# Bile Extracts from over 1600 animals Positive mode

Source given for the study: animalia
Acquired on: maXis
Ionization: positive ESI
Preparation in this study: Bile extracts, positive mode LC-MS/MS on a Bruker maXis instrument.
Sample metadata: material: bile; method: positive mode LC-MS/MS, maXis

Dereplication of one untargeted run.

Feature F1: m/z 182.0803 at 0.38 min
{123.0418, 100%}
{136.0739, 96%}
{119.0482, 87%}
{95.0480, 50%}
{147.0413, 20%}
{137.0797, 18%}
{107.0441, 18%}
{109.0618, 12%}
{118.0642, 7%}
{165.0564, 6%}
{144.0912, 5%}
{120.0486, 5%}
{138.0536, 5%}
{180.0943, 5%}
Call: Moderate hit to Tyrosine, NC(Cc1ccc(O)cc1)C(=O)O; C9H11NO3 as [M+H]+. The formula is firmer than the structure.
Peak formulas, by exact mass: 95.0480 C6H7O+; 119.0482 C8H7O+; 123.0418 C7H7O2+; 136.0739 C8H10NO+

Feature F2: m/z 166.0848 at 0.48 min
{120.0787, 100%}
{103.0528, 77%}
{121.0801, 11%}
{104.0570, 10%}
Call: Best structure, with high confidence: Phenylalanine, NC(Cc1ccccc1)C(=O)O (C9H11NO2, [M+H]+). Confidence 0.92.
Peak formulas, by exact mass: 103.0528 C8H7+; 120.0787 C8H10N+ phenylalanine immonium
Chance of each structure for C9H11NO2 [M+H]+: Phenylalanine, NC(Cc1ccccc1)C(=O)O (0.92); not listed (0.08)

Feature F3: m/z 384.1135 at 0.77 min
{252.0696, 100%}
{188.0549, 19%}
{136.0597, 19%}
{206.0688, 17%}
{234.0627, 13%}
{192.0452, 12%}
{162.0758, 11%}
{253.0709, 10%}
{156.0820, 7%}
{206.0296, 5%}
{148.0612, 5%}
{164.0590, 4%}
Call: C14H17N5O8, [M+H]+: S-N6-succinyladenosine or an isomer (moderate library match). O=C(O)CC(Nc1ncnc2c1ncn2C1OC(CO)C(O)C1O)C(=O)O.
Peak formulas, by exact mass: 148.0612 C6H6N5+; 206.0688 C13H8N3+

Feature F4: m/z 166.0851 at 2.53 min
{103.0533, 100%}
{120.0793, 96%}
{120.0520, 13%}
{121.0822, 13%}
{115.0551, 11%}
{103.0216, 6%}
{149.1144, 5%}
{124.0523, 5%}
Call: Best structure, with high confidence: Phenylalanine, NC(Cc1ccccc1)C(=O)O (C9H11NO2, [M+H]+). Confidence 0.90.
Peak formulas, by exact mass: 103.0533 C8H7+; 120.0793 C8H10N+ phenylalanine immonium
Chance of each structure for C9H11NO2 [M+H]+: Phenylalanine, NC(Cc1ccccc1)C(=O)O (0.90); not listed (0.10)

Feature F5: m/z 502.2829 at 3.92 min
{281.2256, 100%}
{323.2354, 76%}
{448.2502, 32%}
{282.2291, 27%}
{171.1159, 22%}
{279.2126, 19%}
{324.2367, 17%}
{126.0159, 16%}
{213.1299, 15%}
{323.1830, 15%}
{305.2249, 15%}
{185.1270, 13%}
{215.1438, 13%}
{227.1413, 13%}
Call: [M+H]+ of C25H43NO7S; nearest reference C1CC(O)CC2CC(O)C3C(CC(O)C4(C)C(C(C)CC(=O)NCCS(=O)(=O)O)CCC34)C12C, or a close isomer.
Peak formulas, by exact mass: 171.1159 C13H15+; 213.1299 C12H21OS+; 215.1438 C12H23OS+; 227.1413 C16H19O+; 281.2256 C18H33S+; 448.2502 C25H38NO4S+

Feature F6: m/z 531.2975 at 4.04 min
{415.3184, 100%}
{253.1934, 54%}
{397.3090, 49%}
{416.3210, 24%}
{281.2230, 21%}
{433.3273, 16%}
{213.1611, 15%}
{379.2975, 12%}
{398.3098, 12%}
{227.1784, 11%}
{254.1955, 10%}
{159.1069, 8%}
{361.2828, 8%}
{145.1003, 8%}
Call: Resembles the [M+H-H2O]+ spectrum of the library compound (CC(CCCC(C)(O)COS(=O)(=O)O)C1CCC2C3C(O)CC4CC(O)CCC4(C)C3CC(O)C12C, m/z 515.3037); the precursor differs by +O. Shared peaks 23, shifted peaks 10. That gives C27H47O8S+. Probably an extra oxygen (hydroxylated or oxidized form); the site is not known. The link is tentative.
Peak formulas, by exact mass: 145.1003 C11H13+; 213.1611 C16H21+; 227.1784 C17H23+; 253.1934 C19H25+; 281.2230 C21H29+; 379.2975 C24H43OS+; 397.3090 C24H45O2S+; 415.3184 C24H47O3S+; 433.3273 C27H45O4+

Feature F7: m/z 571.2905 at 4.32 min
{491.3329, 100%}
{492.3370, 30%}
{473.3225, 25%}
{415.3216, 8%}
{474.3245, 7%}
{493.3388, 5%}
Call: C27H48NaO9S+; most likely C27H48O9S as [M+Na]+. No structure assigned. Confidence 0.99.
Peak formulas, by exact mass: 415.3216 C24H47O3S+; 473.3225 C27H46NaO5+; 491.3329 C27H48NaO6+
Chance of each structure for C27H48O9S [M+Na]+: 5beta-scymnol sulfate, CC(CCC(O)C(CO)COS(=O)(=O)O)C1CCC2C3C(O)CC4CC(O)CCC4(C)C3CC(O)C12C (0.30); not listed (0.70)

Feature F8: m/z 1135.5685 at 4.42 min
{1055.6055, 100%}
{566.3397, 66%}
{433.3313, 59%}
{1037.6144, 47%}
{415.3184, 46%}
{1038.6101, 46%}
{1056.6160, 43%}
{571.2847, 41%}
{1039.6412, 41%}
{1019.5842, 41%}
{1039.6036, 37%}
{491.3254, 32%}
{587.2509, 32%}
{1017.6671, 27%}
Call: No annotation.

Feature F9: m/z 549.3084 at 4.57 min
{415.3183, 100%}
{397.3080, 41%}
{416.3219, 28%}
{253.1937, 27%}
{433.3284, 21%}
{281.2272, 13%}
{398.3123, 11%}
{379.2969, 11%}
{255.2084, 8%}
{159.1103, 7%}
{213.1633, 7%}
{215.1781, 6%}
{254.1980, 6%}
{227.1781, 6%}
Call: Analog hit: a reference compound | CC(CCCC(C)(O)COS(=O)(=O)O)C1CCC2C3C(O)CC4CC(O)CCC4(C)C3CC(O)C12C | [M+H]+ | delta +15.9949 | +O. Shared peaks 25, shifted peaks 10. So [M+H]+ of C27H48O9S. Likely change: an extra oxygen (hydroxylated or oxidized form). Treat the relationship as a lead only.
Peak formulas, by exact mass: 213.1633 C16H21+; 215.1781 C16H23+; 227.1781 C17H23+; 253.1937 C19H25+; 255.2084 C19H27+; 281.2272 C18H33S+; 379.2969 C24H43OS+; 397.3080 C24H45O2S+; 415.3183 C24H47O3S+; 433.3284 C24H49O4S+

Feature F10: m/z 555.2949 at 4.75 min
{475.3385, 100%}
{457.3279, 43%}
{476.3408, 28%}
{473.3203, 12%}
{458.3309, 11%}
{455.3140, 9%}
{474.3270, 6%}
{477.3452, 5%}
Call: C27H48NaO8S+; most likely C27H48O8S as [M+Na]+. No structure assigned. Confidence 0.98.
Peak formulas, by exact mass: 457.3279 C27H46NaO4+; 473.3203 C27H46NaO5+; 475.3385 C27H48NaO5+

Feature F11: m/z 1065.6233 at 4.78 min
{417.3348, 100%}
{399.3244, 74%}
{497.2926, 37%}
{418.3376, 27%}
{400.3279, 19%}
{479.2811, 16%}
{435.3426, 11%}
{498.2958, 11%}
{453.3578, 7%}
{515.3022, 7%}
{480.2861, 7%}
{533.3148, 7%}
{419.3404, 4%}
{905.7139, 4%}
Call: Composition C54H97O16S2+; not identified further. Confidence 1.00.
Peak formulas, by exact mass: 435.3426 C27H47O4+
Chance of each structure for C27H48O8S [2M+H]+: 5b-Cyprinol sulfate, CC(CCCC(CO)COS(=O)(=O)O)C1CCC2C3C(O)CC4CC(O)CCC4(C)C3CC(O)C12C (0.24); CC(CCCC(CO)COS(=O)(=O)O)C1CCC2C3C(O)CC4CC(O)CCC4(C)C3C(O)CC12C (0.07); CC(CCCC(C)(O)COS(=O)(=O)O)C1CCC2C3C(O)CC4CC(O)CCC4(C)C3CC(O)C12C (0.03); not listed (0.66)

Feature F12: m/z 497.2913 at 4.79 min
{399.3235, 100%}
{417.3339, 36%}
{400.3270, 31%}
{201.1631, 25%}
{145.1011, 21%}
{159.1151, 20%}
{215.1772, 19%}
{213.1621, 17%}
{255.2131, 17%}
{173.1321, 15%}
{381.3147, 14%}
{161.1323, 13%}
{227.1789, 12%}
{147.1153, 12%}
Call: Composition C27H45O6S+; not identified further. Confidence 1.00. Co-elutes with F11, which gives this ion as a fragment: possibly formed in the source.
Peak formulas, by exact mass: 145.1011 C11H13+; 147.1153 C11H15+; 159.1151 C12H15+; 161.1323 C12H17+; 173.1321 C13H17+; 201.1631 C15H21+; 213.1621 C16H21+; 215.1772 C16H23+; 227.1789 C17H23+; 255.2131 C16H31S+; 381.3147 C24H45OS+; 399.3235 C27H43O2+; 417.3339 C27H45O3+
